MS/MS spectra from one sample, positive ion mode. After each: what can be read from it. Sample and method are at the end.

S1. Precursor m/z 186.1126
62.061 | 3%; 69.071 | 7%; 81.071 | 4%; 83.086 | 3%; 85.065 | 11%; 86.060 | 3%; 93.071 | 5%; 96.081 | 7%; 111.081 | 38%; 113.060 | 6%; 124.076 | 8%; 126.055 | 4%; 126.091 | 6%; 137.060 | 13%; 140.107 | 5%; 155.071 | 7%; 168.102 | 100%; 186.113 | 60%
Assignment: The ion is C9H16NO3+. tR 1.7 min.
Annotated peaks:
- m/z 186.113 C9H16NO3+ precursor
- m/z 168.102 C9H14NO2+
- m/z 155.071 C8H11O3+
- m/z 140.107 C8H14NO+
- m/z 137.060 C8H9O2+
- m/z 126.091 C7H12NO+
- m/z 126.055 C6H8NO2+
- m/z 124.076 C7H10NO+
- m/z 113.060 C6H9O2+
- m/z 111.081 C7H11O+
- m/z 96.081 C6H10N+
- m/z 93.071 C7H9+
- m/z 85.065 C5H9O+
- m/z 81.071 C6H9+
- m/z 69.071 C5H9+

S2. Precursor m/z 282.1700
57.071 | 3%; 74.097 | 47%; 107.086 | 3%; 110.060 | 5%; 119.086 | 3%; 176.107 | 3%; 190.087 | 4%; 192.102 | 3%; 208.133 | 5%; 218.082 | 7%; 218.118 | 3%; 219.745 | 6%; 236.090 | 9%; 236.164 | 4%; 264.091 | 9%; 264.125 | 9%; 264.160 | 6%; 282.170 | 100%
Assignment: The ion is C15H24NO4+. tR 1.8 min.
Annotated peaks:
- m/z 282.170 C15H24NO4+ precursor
- m/z 264.160 C15H22NO3+
- m/z 236.164 C14H22NO2+
- m/z 218.118 C13H16NO2+
- m/z 208.133 C12H18NO2+
- m/z 192.102 C11H14NO2+
- m/z 176.107 C11H14NO+
- m/z 119.086 C9H11+
- m/z 110.060 C6H8NO+
- m/z 107.086 C8H11+
- m/z 74.097 C4H12N+
- m/z 57.071 C4H9+

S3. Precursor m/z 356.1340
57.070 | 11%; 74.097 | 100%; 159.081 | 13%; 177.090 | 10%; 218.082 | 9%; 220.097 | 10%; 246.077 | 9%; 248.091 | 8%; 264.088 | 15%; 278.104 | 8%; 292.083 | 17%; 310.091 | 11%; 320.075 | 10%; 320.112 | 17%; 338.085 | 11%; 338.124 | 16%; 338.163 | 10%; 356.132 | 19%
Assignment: The ion is C16H22NO8+. tR 1.8 min.
Annotated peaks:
- m/z 356.132 C16H22NO8+ precursor
- m/z 338.124 C16H20NO7+
- m/z 292.083 C14H14NO6+
- m/z 264.088 C13H14NO5+
- m/z 246.077 C13H12NO4+
- m/z 220.097 C12H14NO3+
- m/z 218.082 C12H12NO3+
- m/z 159.081 C11H11O+
- m/z 74.097 C4H12N+
- m/z 57.070 C4H9+

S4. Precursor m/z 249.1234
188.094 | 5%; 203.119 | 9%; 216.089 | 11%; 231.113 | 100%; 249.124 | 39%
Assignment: The ion is C13H17N2O3+. tR 1.9 min.
Annotated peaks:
- m/z 249.124 C13H17N2O3+ precursor
- m/z 231.113 C13H15N2O2+
- m/z 216.089 C12H12N2O2+•
- m/z 203.119 C12H15N2O+

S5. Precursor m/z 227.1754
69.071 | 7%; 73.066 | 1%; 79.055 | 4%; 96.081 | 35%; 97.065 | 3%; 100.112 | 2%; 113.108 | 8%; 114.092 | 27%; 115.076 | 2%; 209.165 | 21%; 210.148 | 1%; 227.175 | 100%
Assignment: The ion is C12H23N2O2+. tR 1.9 min.
Annotated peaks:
- m/z 227.175 C12H23N2O2+ precursor
- m/z 209.165 C12H21N2O+
- m/z 115.076 C6H11O2+
- m/z 114.092 C6H12NO+
- m/z 113.108 C6H13N2+
- m/z 100.112 C6H14N+
- m/z 97.065 C6H9O+
- m/z 96.081 C6H10N+
- m/z 79.055 C6H7+
- m/z 69.071 C5H9+

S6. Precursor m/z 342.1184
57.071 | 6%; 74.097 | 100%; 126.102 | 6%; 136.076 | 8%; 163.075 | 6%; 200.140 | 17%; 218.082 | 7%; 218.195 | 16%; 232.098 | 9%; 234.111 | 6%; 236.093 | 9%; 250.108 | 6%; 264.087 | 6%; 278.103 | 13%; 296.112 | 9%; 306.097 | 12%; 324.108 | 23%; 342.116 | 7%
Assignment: C15H20NO8+; most likely C15H19NO8 as [M+H]+. No structure assigned. tR 1.9 min.
Annotated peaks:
- m/z 342.116 C15H20NO8+ precursor
- m/z 324.108 C15H18NO7+
- m/z 306.097 C15H16NO6+
- m/z 278.103 C14H16NO5+
- m/z 264.087 C13H14NO5+
- m/z 250.108 C13H16NO4+
- m/z 236.093 C12H14NO4+
- m/z 232.098 C13H14NO3+
- m/z 218.082 C12H12NO3+
- m/z 163.075 C10H11O2+
- m/z 136.076 C8H10NO+
- m/z 74.097 C4H12N+
- m/z 57.071 C4H9+

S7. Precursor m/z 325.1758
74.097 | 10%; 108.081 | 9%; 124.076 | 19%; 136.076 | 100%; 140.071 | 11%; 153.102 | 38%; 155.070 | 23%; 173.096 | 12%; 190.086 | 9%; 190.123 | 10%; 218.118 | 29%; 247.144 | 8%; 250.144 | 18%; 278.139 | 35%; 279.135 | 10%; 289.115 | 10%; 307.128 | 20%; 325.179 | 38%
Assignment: Best ion formula, uncertain: C16H25N2O5+. tR 1.9 min.
Annotated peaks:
- m/z 325.179 C16H25N2O5+ precursor
- m/z 279.135 C14H19N2O4+
- m/z 278.139 C15H20NO4+
- m/z 250.144 C14H20NO3+
- m/z 218.118 C13H16NO2+
- m/z 190.123 C12H16NO+
- m/z 190.086 C11H12NO2+
- m/z 173.096 C12H13O+
- m/z 155.070 C8H11O3+
- m/z 153.102 C8H13N2O+
- m/z 140.071 C7H10NO2+
- m/z 136.076 C8H10NO+
- m/z 124.076 C7H10NO+
- m/z 108.081 C7H10N+
- m/z 74.097 C4H12N+

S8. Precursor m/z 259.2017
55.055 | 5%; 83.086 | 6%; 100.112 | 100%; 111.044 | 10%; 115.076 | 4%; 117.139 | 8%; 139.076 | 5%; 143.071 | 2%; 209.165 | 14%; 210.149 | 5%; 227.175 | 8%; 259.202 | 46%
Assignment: C13H27N2O3+; most likely C13H26N2O3 as [M+H]+. No structure assigned. Likely class: Fatty Acyls. tR 2.0 min.
Ranked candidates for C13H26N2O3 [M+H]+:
- methyl 6-(6-aminohexylamino)-6-oxohexanoate, COC(=O)CCCCC(=O)NCCCCCCN (45%)
- 7-(6-aminohexylamino)-7-oxoheptanoic acid, NCCCCCCNC(=O)CCCCCC(=O)O (18%)
- other (37%)
Annotated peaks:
- m/z 259.202 C13H27N2O3+ precursor
- m/z 227.175 C12H23N2O2+
- m/z 210.149 C12H20NO2+
- m/z 209.165 C12H21N2O+
- m/z 139.076 C8H11O2+
- m/z 117.139 C6H17N2+
- m/z 111.044 C6H7O2+
- m/z 100.112 C6H14N+
- m/z 83.086 C6H11+
- m/z 55.055 C4H7+

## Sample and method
Source given for the study: environmental samples
Acquired on: Q Exactive
Run details: material: seawater dissolved organic matter (PPL extract); method: LC-MS/MS positive mode, Q Exactive; setting: shipboard incubation experiment
Study: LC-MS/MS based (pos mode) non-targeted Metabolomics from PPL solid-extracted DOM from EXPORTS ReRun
Tags: dom, EXPORTS, Marine Metabolomics
Accession: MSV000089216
